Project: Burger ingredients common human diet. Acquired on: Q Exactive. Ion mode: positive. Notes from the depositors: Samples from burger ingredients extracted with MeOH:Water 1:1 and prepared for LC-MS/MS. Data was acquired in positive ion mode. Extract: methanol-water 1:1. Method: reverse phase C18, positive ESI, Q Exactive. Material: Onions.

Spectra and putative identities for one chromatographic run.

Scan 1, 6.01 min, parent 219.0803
116.0530;10000 = C5H10NS+ / 202.0532;4448 = C8H12NO3S+ (loss of NH3) / 116.0706;4087 = C5H10NO2+ / 219.0802;3694 = C8H15N2O3S+ (precursor)
99.0265;2666 = C5H7S+ / 112.0394;2072 = C5H6NO2+ / 58.0656;2035 = C3H8N+ / 69.0702;1711 = C5H9+
84.0445;1090 = C4H6NO+ / 116.0164;1038 = C4H6NOS+ / 88.0397;1017 = C3H6NO2+ / 73.0111;699 = C3H5S+
159.0442;696 / 178.0538;605 = C6H12NO3S+ (loss of C2H3N) / 91.0213;516 = C3H7OS+ / 162.0232;404
70.0655;395 / 144.0114;388
Assignment: Ion formula C8H15N2O3S+; adduct and structure open. Class: Carboxylic acids and derivatives. (p = 1.00)

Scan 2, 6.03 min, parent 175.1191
175.1192;10000 = C6H15N4O2+ (precursor) / 70.0655;7554 = C4H8N+ / 60.0562;6543 / 116.0707;6011 = C5H10NO2+ from *CCCC(N)C(=O)O
130.0977;2336 = C5H12N3O+ (loss of CH3NO) / 158.0926;2151 = C6H12N3O2+ (loss of NH3) / 115.0755;1265 / 111.0442;1223
112.0871;710 = C5H10N3+ (loss of CH5NO2) / 157.1090;645 = C6H13N4O+ (loss of H2O) / 143.0709;542 / 129.0550;482
72.0812;474 = C4H10N+ / 161.0808;275 / 55.0547;271 / 83.0495;264
114.1028;207 = C5H12N3+ (loss of CH3NO2) / 97.0648;161
Assignment: Arginine, C6H14N4O2, [M+H]+, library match (level 2). SMILES N=C(N)NCCCC(N)C(=O)O. Belongs to Organic acids and derivatives > Carboxylic acids and derivatives.

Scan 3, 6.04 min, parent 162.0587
145.0320;10000 = C6H9O2S+ (loss of NH3) / 58.0657;9282 = C3H8N+ / 116.0530;3669 = C5H10NS+ (loss of CH2O2) / 162.0585;3245 = C6H12NO2S+ (precursor)
73.0110;2500 = C3H5S+ (loss of C3H7NO2) / 99.0265;2452 = C5H7S+ (loss of CH5NO2) / 86.9901;2130 = C3H3OS+ (loss of C3H9NO) / 58.9955;1997 = C2H3S+
105.0008;1489 = C3H5O2S+ (loss of C3H7N) / 76.0219;1179 = C2H6NS+ (loss of C4H6O2) / 55.0184;1138 = C3H3O+ / 70.0656;287
88.0395;161 / 127.0216;154 / 69.0340;132 / 116.0164;117
144.0654;116
Assignment: Ion formula C6H12NO2S+; adduct and structure open. Class: Carboxylic acids and derivatives. (p = 1.00)

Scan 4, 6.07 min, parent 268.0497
104.9829;10000 = C3H5S2+ / 162.0586;4143 = C6H12NO2S+ / 147.0298;3811 = C6H11S2+ / 145.0320;2590 = C6H9O2S+
73.0110;1979 = C3H5S+ / 136.0620;1644 / 58.0657;1265 = C3H8N+ / 101.0420;1092 = C5H9S+
83.0858;952 = C6H11+ / 113.0421;897 = C6H9S+ / 87.0265;788 = C4H7S+ / 61.0112;698 = C2H5S+
116.0530;688 = C5H10NS+ / 194.0308;625 = C6H12NO2S2+ (loss of C3H6S) / 58.9956;515 = C2H3S+ / 160.0430;390
122.0271;372 / 106.9986;306
Assignment: Likely formula C9H17NO2S3 ([M+H]+, ion C9H18NO2S3+). Class: Carboxylic acids and derivatives. (p = 0.93).
Ranked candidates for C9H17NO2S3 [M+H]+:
C=CCSSC(CC)SCC(N)C(=O)O (in silico) 17%
something else 83%

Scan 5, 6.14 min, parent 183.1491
72.0812;10000 = C4H10N+ / 100.0758;5303 = C5H10NO+ (loss of C5H9N) / 113.9639;2325 / 57.0704;2256 = C4H9+
156.1383;994 = C9H18NO+ (loss of HCN) / 83.0494;660 = C5H7O+ / 141.9588;550 / 118.9674;457
69.0339;427 = C4H5O+ / 131.9744;377 / 55.0548;261 / 123.0806;199
105.0338;192 / 159.9693;181 / 84.0809;179 / 141.9836;176
72.9375;175 / 183.1499;157 = C10H19N2O+ (precursor)
Assignment: Ion formula C10H19N2O+; adduct and structure open. (p = 1.00)

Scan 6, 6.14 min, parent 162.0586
145.0319;10000 = C6H9O2S+ (loss of NH3) / 58.0657;8320 = C3H8N+ / 116.0529;4023 = C5H10NS+ (loss of CH2O2) / 162.0585;3826 = C6H12NO2S+ (precursor)
73.0110;2673 = C3H5S+ (loss of C3H7NO2) / 99.0263;2620 = C5H7S+ (loss of CH5NO2) / 86.9901;2144 = C3H3OS+ (loss of C3H9NO) / 58.9955;1886 = C2H3S+
105.0007;1749 = C3H5O2S+ (loss of C3H7N) / 55.0185;1392 = C3H3O+ / 76.0219;1192 = C2H6NS+ (loss of C4H6O2) / 144.0656;499
70.0653;309 / 88.0402;304 / 160.1561;278 / 102.0554;257
103.0216;225 / 55.0208;196
Assignment: Ion formula C6H12NO2S+; adduct and structure open. Class: Carboxylic acids and derivatives. (p = 1.00)

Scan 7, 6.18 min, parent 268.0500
104.9829;10000 = C3H5S2+ / 147.0299;3320 = C6H11S2+ / 162.0586;2947 = C6H12NO2S+ / 145.0320;2233 = C6H9O2S+
73.0111;1456 = C3H5S+ / 178.0865;1437 / 136.0620;1247 / 101.0421;1047 = C5H9S+
113.0420;925 = C6H9S+ / 83.0858;896 = C6H11+ / 87.0265;829 = C4H7S+ / 58.0657;802 = C3H8N+
61.0112;784 = C2H5S+ / 116.0529;540 = C5H10NS+ / 58.9955;472 = C2H3S+ / 122.0273;392
99.0265;232 / 192.0329;223
Assignment: Likely formula C9H17NO2S3 ([M+H]+, ion C9H18NO2S3+). Class: Carboxylic acids and derivatives. (p = 0.93).
Ranked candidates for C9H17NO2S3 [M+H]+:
C=CCSSC(CC)SCC(N)C(=O)O (in silico) 17%
something else 83%

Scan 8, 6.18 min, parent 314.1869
270.1972;10000 = C17H24N3+ (loss of CO2) / 230.1655;8164 = C14H20N3+ (loss of C4H4O2) / 314.1868;5830 = C18H24N3O2+ (precursor) / 286.1919;4343 = C17H24N3O+ (loss of CO)
95.0603;2056 = C5H7N2+ / 176.1436;1649 = C12H18N+ / 159.1170;1294 = C12H15+ / 268.1818;1188 = C17H22N3+ (loss of CH2O2)
148.1124;850 = C10H14N+ / 229.1586;798 = C16H21O+ (loss of C2H3N3O) / 188.1441;789 = C13H18N+ / 135.1043;773
296.1749;712 / 182.0450;649 / 205.0482;593 / 187.1106;544
303.0498;480 / 91.8889;422
Assignment: Ion formula C18H24N3O2+; adduct and structure open. (p = 0.96)

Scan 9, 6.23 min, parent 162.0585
145.0320;10000 = C6H9O2S+ (loss of NH3) / 58.0657;8926 = C3H8N+ / 116.0530;4207 = C5H10NS+ (loss of CH2O2) / 162.0584;3447 = C6H12NO2S+ (precursor)
73.0111;2435 = C3H5S+ (loss of C3H7NO2) / 99.0264;2358 = C5H7S+ (loss of CH5NO2) / 58.9956;2086 = C2H3S+ / 86.9902;1968 = C3H3OS+ (loss of C3H9NO)
105.0006;1729 = C3H5O2S+ (loss of C3H7N) / 76.0219;1249 = C2H6NS+ (loss of C4H6O2) / 55.0185;1245 = C3H3O+ / 144.0658;463
82.0651;232 / 91.8898;217 / 97.0286;188 / 88.0397;187
117.0368;159 / 102.0553;153
Assignment: Ion formula C6H12NO2S+; adduct and structure open. Class: Carboxylic acids and derivatives. (p = 1.00) Possibly an in-source product of 7.

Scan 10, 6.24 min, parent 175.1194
175.1193;10000 = C6H15N4O2+ (precursor) / 70.0656;7852 = C4H8N+ / 60.0562;6958 / 116.0708;6157 = C5H10NO2+ from *CCCC(N)C(=O)O
158.0927;2402 = C6H12N3O2+ (loss of NH3) / 130.0977;2220 = C5H12N3O+ (loss of CH3NO) / 112.0870;753 = C5H10N3+ (loss of CH5NO2) / 157.1089;530 = C6H13N4O+ (loss of H2O)
72.0812;409 = C4H10N+ / 114.1030;255 = C5H12N3+ (loss of CH3NO2) / 111.0444;175 / 115.0868;158 = C5H11N2O+ (loss of CH4N2O)
115.0752;94 / 113.0713;89 = C5H9N2O+ (loss of CH6N2O)
Assignment: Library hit: Arginine; C6H14N4O2; [M+H]+; C(=N)(N)NCCCC(N)C(=O)O. Class: Organic acids and derivatives / Carboxylic acids and derivatives.

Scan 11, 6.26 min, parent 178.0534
88.0395;10000 = C3H6NO2+ (loss of C3H6OS) / 91.0214;3533 = C3H7OS+ (loss of C3H5NO2) / 73.0110;1326 = C3H5S+ / 178.0534;546 = C6H12NO3S+ (precursor)
114.0375;339 / 114.0552;235 / 89.0473;215 / 68.0499;180
134.0965;145 / 160.0426;111
Assignment: Likely formula C6H11NO3S ([M+H]+, ion C6H12NO3S+). Class: Carboxylic acids and derivatives. (p = 0.97).
Ranked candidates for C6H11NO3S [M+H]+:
S-(1-Propenyl)-cysteine sulfoxide, CC=C[S+]([O-])CC(N)C(=O)O 29%
5-methyl-1-oxo-1,4-thiazinane-2-carboxylic acid, CC1C[S+]([O-])C(C(=O)O)CN1 11%
5-methyl-1-oxido-1,4-thiazinan-1-ium-3-carboxylic acid, CC1C[S+]([O-])CC(C(=O)O)N1 6%
something else 54%

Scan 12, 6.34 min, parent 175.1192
175.1192;10000 = C6H15N4O2+ (precursor) / 70.0656;7505 = C4H8N+ / 60.0562;6255 / 116.0707;6172 = C5H10NO2+ from *CCCC(N)C(=O)O
158.0926;2247 = C6H12N3O2+ (loss of NH3) / 130.0977;2213 = C5H12N3O+ (loss of CH3NO) / 112.0871;688 = C5H10N3+ (loss of CH5NO2) / 157.1086;565 = C6H13N4O+ (loss of H2O)
72.0812;428 = C4H10N+ / 115.0868;199 = C5H11N2O+ (loss of CH4N2O) / 114.1027;186 = C5H12N3+ (loss of CH3NO2) / 91.8909;121
111.0445;96 / 98.0598;77
Assignment: [M+H]+, C6H14N4O2, N=C(N)NCCCC(N)C(=O)O, Arginine [level 2]. Compound class: Organic acids and derivatives / Carboxylic acids and derivatives.

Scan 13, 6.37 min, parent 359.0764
341.0661;10000 = C18H13O7+ (loss of H2O) / 298.0479;7002 = C16H10O6+• / 359.0768;2998 = C18H15O8+ (precursor) / 313.0710;1716 = C17H13O6+ (loss of CH2O2)
137.0237;1458 = C7H5O3+ / 256.2275;1165 / 299.0560;823 = C16H11O6+ (loss of C2H4O2) / 285.0764;589 = C16H13O5+ (loss of C2H2O3)
162.0587;542 / 295.0609;393 / 326.0435;378 / 153.0187;352
267.0653;280 / 229.0501;276 / 145.0319;250 / 73.0111;246
341.1095;217 / 189.0551;216
Assignment: Likely formula C18H14O8 ([M+H]+, ion C18H15O8+). (p = 0.91)

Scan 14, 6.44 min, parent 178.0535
88.0395;10000 = C3H6NO2+ (loss of C3H6OS) / 91.0214;3264 = C3H7OS+ (loss of C3H5NO2) / 73.0110;1123 = C3H5S+ / 178.0533;455 = C6H12NO3S+ (precursor)
114.0375;268 / 114.0550;255 / 89.0472;249 / 68.0499;202
132.0481;114 / 70.0291;108
Assignment: Likely formula C6H11NO3S ([M+H]+, ion C6H12NO3S+). Class: Carboxylic acids and derivatives. (p = 0.97).
Ranked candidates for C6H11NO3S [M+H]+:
S-(1-Propenyl)-cysteine sulfoxide, CC=C[S+]([O-])CC(N)C(=O)O 29%
5-methyl-1-oxo-1,4-thiazinane-2-carboxylic acid, CC1C[S+]([O-])C(C(=O)O)CN1 11%
5-methyl-1-oxido-1,4-thiazinan-1-ium-3-carboxylic acid, CC1C[S+]([O-])CC(C(=O)O)N1 6%
something else 54%

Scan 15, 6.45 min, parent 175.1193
175.1193;10000 = C6H15N4O2+ (precursor) / 70.0656;7061 = C4H8N+ / 60.0562;5859 / 116.0708;5576 = C5H10NO2+ from *CCCC(N)C(=O)O
130.0977;2156 = C5H12N3O+ (loss of CH3NO) / 158.0926;1923 = C6H12N3O2+ (loss of NH3) / 112.0870;733 = C5H10N3+ (loss of CH5NO2) / 157.1086;440 = C6H13N4O+ (loss of H2O)
72.0813;364 = C4H10N+ / 115.0870;180 = C5H11N2O+ (loss of CH4N2O) / 114.1029;166 = C5H12N3+ (loss of CH3NO2) / 71.0495;83
113.0714;80 = C5H9N2O+ (loss of CH6N2O)
Assignment: [M+H]+, C6H14N4O2, N=C(N)NCCCC(N)C(=O)O, Arginine [level 2]. (Organic acids and derivatives / Carboxylic acids and derivatives)

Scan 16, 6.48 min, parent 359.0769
137.0235;10000 = C7H5O3+ / 341.0661;8228 = C18H13O7+ (loss of H2O) / 298.0476;3457 = C16H10O6+• / 223.0603;2754 = C11H11O5+
359.0766;2240 = C18H15O8+ (precursor) / 299.0551;1271 = C16H11O6+ (loss of C2H4O2) / 313.0710;1250 = C17H13O6+ (loss of CH2O2) / 177.0549;1076 = C10H9O3+
205.0495;876 = C11H9O4+ / 195.0291;563 = C9H7O5+ / 295.0607;505 = C17H11O5+ (loss of CH2O2 + H2O) / 285.0760;419 = C16H13O5+ (loss of C2H2O3)
153.0189;283 / 341.0238;253 / 209.0444;234 / 113.0422;216
313.0350;196 / 267.0664;191
Assignment: Ion formula C18H15O8+; adduct and structure open. (p = 1.00)

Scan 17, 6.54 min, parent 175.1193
175.1192;10000 = C6H15N4O2+ (precursor) / 70.0655;7363 = C4H8N+ / 116.0707;6299 = C5H10NO2+ from *CCCC(N)C(=O)O / 60.0561;5991
130.0976;2375 = C5H12N3O+ (loss of CH3NO) / 158.0926;2241 = C6H12N3O2+ (loss of NH3) / 112.0869;623 = C5H10N3+ (loss of CH5NO2) / 157.1089;453 = C6H13N4O+ (loss of H2O)
72.0811;352 = C4H10N+ / 115.0868;147 = C5H11N2O+ (loss of CH4N2O) / 114.1028;136 = C5H12N3+ (loss of CH3NO2) / 97.0762;124
113.0712;124 = C5H9N2O+ (loss of CH6N2O) / 140.0818;86
Assignment: [M+H]+ of Arginine (C6H14N4O2); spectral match. N=C(N)NCCCC(N)C(=O)O. Class: Organic acids and derivatives / Carboxylic acids and derivatives.

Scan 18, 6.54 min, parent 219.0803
116.0530;10000 = C5H10NS+ / 202.0534;4919 = C8H12NO3S+ (loss of NH3) / 219.0803;4177 = C8H15N2O3S+ (precursor) / 116.0706;3882 = C5H10NO2+
99.0265;3169 = C5H7S+ / 112.0395;2649 = C5H6NO2+ / 58.0657;2334 = C3H8N+ / 88.0395;1456 = C3H6NO2+
84.0446;1422 = C4H6NO+ / 116.0165;950 = C4H6NOS+ / 178.0537;906 = C6H12NO3S+ (loss of C2H3N) / 73.0110;870 = C3H5S+
91.0213;815 = C3H7OS+ / 55.0185;548 = C3H3O+ / 70.0656;529 = C4H8N+ / 162.0223;436 = C5H8NO3S+ (loss of C3H7N)
189.0912;331 / 144.0120;308
Assignment: Ion formula C8H15N2O3S+; adduct and structure open. Class: Carboxylic acids and derivatives. (p = 1.00)

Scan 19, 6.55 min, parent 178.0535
88.0395;10000 = C3H6NO2+ (loss of C3H6OS) / 91.0214;3574 = C3H7OS+ (loss of C3H5NO2) / 73.0110;1359 = C3H5S+ / 178.0533;513 = C6H12NO3S+ (precursor)
89.0473;297 / 114.0376;294 / 114.0552;229 / 132.0477;147
68.0499;139 / 70.0292;116
Assignment: Likely formula C6H11NO3S ([M+H]+, ion C6H12NO3S+). Class: Carboxylic acids and derivatives. (p = 0.97).
Ranked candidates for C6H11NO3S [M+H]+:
S-(1-Propenyl)-cysteine sulfoxide, CC=C[S+]([O-])CC(N)C(=O)O 29%
5-methyl-1-oxo-1,4-thiazinane-2-carboxylic acid, CC1C[S+]([O-])C(C(=O)O)CN1 11%
5-methyl-1-oxido-1,4-thiazinan-1-ium-3-carboxylic acid, CC1C[S+]([O-])CC(C(=O)O)N1 6%
something else 54%

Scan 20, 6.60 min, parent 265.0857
230.0484;10000 = C9H12NO4S+ (loss of H2O + NH3) / 69.0339;9375 = C4H5O+ / 144.0116;8657 = C5H6NO2S+ / 119.0163;7485 = C4H7O2S+
130.0501;4678 = C5H8NO3+ / 144.0480;4514 = C6H10NOS+ / 248.0587;4297 = C9H14NO5S+ (loss of NH3) / 116.0166;3416 = C4H6NOS+
162.0584;3149 = C6H12NO2S+ / 265.0861;2517 = C9H17N2O5S+ (precursor) / 172.0430;2113 = C7H10NO2S+ (loss of C2H7NO3) / 247.0747;1509 = C9H15N2O4S+ (loss of H2O)
116.0529;1418 = C5H10NS+ / 84.0445;1240 = C4H6NO+ / 112.0395;1138 = C5H6NO2+ / 162.0224;1069 = C5H8NO3S+
99.0265;1038 = C5H7S+ / 74.0065;738 = C2H4NS+
Assignment: Ion formula C9H17N2O5S+; adduct and structure open. Class: Carboxylic acids and derivatives. (p = 0.99)

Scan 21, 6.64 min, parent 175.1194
175.1192;10000 = C6H15N4O2+ (precursor) / 70.0655;7261 = C4H8N+ / 60.0561;5820 / 116.0707;5737 = C5H10NO2+ from *CCCC(N)C(=O)O
158.0926;2263 = C6H12N3O2+ (loss of NH3) / 130.0976;2216 = C5H12N3O+ (loss of CH3NO) / 112.0869;651 = C5H10N3+ (loss of CH5NO2) / 157.1090;509 = C6H13N4O+ (loss of H2O)
72.0810;397 = C4H10N+ / 114.1027;225 = C5H12N3+ (loss of CH3NO2) / 115.0868;191 = C5H11N2O+ (loss of CH4N2O) / 98.0603;78
Assignment: Level 2: Arginine | C6H14N4O2 | [M+H]+ | N=C(N)NCCCC(N)C(=O)O. Compound class: Carboxylic acids and derivatives.

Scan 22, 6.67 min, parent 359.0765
302.0425;10000 = C15H10O7+• / 359.0765;5771 = C18H15O8+ (precursor) / 273.0399;3154 = C14H9O6+ (loss of C4H6O2) / 341.0660;773 = C18H13O7+ (loss of H2O)
301.0350;516 = C15H9O7+ (loss of C3H6O) / 298.0470;241 / 153.0185;212 / 137.0236;188
313.0721;187 / 113.0420;113 / 257.0456;113 / 299.0542;108
303.0520;103
Assignment: Ion formula C18H15O8+; adduct and structure open. Class: Flavonoids. (p = 1.00)

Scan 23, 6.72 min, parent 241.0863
147.0443;10000 = C9H7O2+ (loss of C6H6O) / 119.0493;4099 = C8H7O+ / 241.0861;1658 = C15H13O3+ (precursor) / 107.0493;1414 = C7H7O+
223.0759;195 / 200.0446;153
Assignment: Ion formula C15H13O3+; adduct and structure open. (p = 1.00)

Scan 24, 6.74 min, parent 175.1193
175.1193;10000 = C6H15N4O2+ (precursor) / 70.0656;8311 = C4H8N+ / 60.0562;6875 / 116.0708;6406 = C5H10NO2+ from *CCCC(N)C(=O)O
130.0977;2399 = C5H12N3O+ (loss of CH3NO) / 158.0927;2140 = C6H12N3O2+ (loss of NH3) / 112.0871;740 = C5H10N3+ (loss of CH5NO2) / 157.1089;670 = C6H13N4O+ (loss of H2O)
72.0812;559 = C4H10N+ / 115.0869;265 = C5H11N2O+ (loss of CH4N2O) / 114.1028;228 = C5H12N3+ (loss of CH3NO2) / 141.0654;104
113.0713;103 = C5H9N2O+ (loss of CH6N2O) / 140.0821;92 / 98.0598;83
Assignment: C6H14N4O2, seen as [M+H]+. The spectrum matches Arginine, N=C(N)NCCCC(N)C(=O)O (MSI level 2). (Organic acids and derivatives / Carboxylic acids and derivatives)

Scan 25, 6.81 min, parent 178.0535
88.0395;10000 = C3H6NO2+ (loss of C3H6OS) / 91.0214;3252 = C3H7OS+ (loss of C3H5NO2) / 73.0110;1355 = C3H5S+ / 178.0533;524 = C6H12NO3S+ (precursor)
89.0473;265 / 114.0376;242 / 68.0499;226 / 114.0551;203
132.0477;125 / 70.0293;119
Assignment: Likely formula C6H11NO3S ([M+H]+, ion C6H12NO3S+). Class: Carboxylic acids and derivatives. (p = 0.97).
Ranked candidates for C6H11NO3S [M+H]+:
S-(1-Propenyl)-cysteine sulfoxide, CC=C[S+]([O-])CC(N)C(=O)O 29%
5-methyl-1-oxo-1,4-thiazinane-2-carboxylic acid, CC1C[S+]([O-])C(C(=O)O)CN1 11%
5-methyl-1-oxido-1,4-thiazinan-1-ium-3-carboxylic acid, CC1C[S+]([O-])CC(C(=O)O)N1 6%
something else 54%

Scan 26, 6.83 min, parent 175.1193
175.1193;10000 = C6H15N4O2+ (precursor) / 70.0656;7856 = C4H8N+ / 60.0562;6357 / 116.0708;6162 = C5H10NO2+ from *CCCC(N)C(=O)O
130.0977;2242 = C5H12N3O+ (loss of CH3NO) / 158.0927;2198 = C6H12N3O2+ (loss of NH3) / 112.0871;673 = C5H10N3+ (loss of CH5NO2) / 72.0812;462 = C4H10N+
157.1090;462 = C6H13N4O+ (loss of H2O) / 114.1027;220 = C5H12N3+ (loss of CH3NO2) / 115.0867;177 = C5H11N2O+ (loss of CH4N2O) / 113.0709;112 = C5H9N2O+ (loss of CH6N2O)
91.8880;86 / 71.0495;84
Assignment: Arginine, C6H14N4O2, [M+H]+, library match (level 2). SMILES O=C(O)C(N)CCCNC(=N)N. Belongs to Organic acids and derivatives / Carboxylic acids and derivatives.

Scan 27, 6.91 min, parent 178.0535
88.0395;10000 = C3H6NO2+ (loss of C3H6OS) / 91.0214;3657 = C3H7OS+ (loss of C3H5NO2) / 73.0111;1364 = C3H5S+ / 178.0530;458 = C6H12NO3S+ (precursor)
114.0375;313 / 114.0549;213 / 133.0652;207 / 89.0472;183
68.0499;153 / 105.0700;121 / 132.0480;118
Assignment: Likely formula C6H11NO3S ([M+H]+, ion C6H12NO3S+). Class: Carboxylic acids and derivatives. (p = 0.97).
Ranked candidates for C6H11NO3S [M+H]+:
S-(1-Propenyl)-cysteine sulfoxide, CC=C[S+]([O-])CC(N)C(=O)O 29%
5-methyl-1-oxo-1,4-thiazinane-2-carboxylic acid, CC1C[S+]([O-])C(C(=O)O)CN1 11%
5-methyl-1-oxido-1,4-thiazinan-1-ium-3-carboxylic acid, CC1C[S+]([O-])CC(C(=O)O)N1 6%
something else 54%

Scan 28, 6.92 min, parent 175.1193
175.1192;10000 = C6H15N4O2+ (precursor) / 70.0656;7646 = C4H8N+ / 60.0562;6440 / 116.0708;6211 = C5H10NO2+ from *CCCC(N)C(=O)O
130.0977;2566 = C5H12N3O+ (loss of CH3NO) / 158.0928;2437 = C6H12N3O2+ (loss of NH3) / 112.0872;671 = C5H10N3+ (loss of CH5NO2) / 157.1088;606 = C6H13N4O+ (loss of H2O)
72.0812;455 = C4H10N+ / 114.1027;222 = C5H12N3+ (loss of CH3NO2) / 115.0869;135 = C5H11N2O+ (loss of CH4N2O) / 98.0600;100
113.0710;92 = C5H9N2O+ (loss of CH6N2O) / 140.0822;87 / 73.0288;84 / 91.8866;84
97.0762;84
Assignment: Arginine, C6H14N4O2, [M+H]+, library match (level 2). SMILES N=C(N)NCCCC(N)C(=O)O. Compound class: Organic acids and derivatives > Carboxylic acids and derivatives.

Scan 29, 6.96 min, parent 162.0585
145.0320;10000 = C6H9O2S+ (loss of NH3) / 58.0657;8716 = C3H8N+ / 116.0530;3286 = C5H10NS+ (loss of CH2O2) / 162.0585;3101 = C6H12NO2S+ (precursor)
73.0110;2175 = C3H5S+ (loss of C3H7NO2) / 99.0265;2101 = C5H7S+ (loss of CH5NO2) / 86.9902;2032 = C3H3OS+ (loss of C3H9NO) / 58.9956;2025 = C2H3S+
105.0007;1571 = C3H5O2S+ (loss of C3H7N) / 55.0184;1122 = C3H3O+ / 76.0219;1118 = C2H6NS+ (loss of C4H6O2) / 88.0396;258
70.0654;144 / 103.0213;142 / 117.0364;126 / 144.0661;122
Assignment: Ion formula C6H12NO2S+; adduct and structure open. Class: Carboxylic acids and derivatives. (p = 1.00)
